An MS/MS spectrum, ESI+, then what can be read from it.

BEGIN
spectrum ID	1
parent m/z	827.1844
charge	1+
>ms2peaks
185.0424/88 C6H10NaO5+,
341.0269/64 C15H10NaO8+,
503.0796/892 C21H20NaO13+,
665.1325/935 C27H30NaO18+,
747.3267/33,
827.1853/1000 precursor
END
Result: The ion is C33H40NaO23+. Retention time: 208 s.

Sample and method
Species: Melilotus officinalis
Mass spectrometer: Orbitrap Fusion
Setting: botanical garden, adult live plants
Material: flower
Study: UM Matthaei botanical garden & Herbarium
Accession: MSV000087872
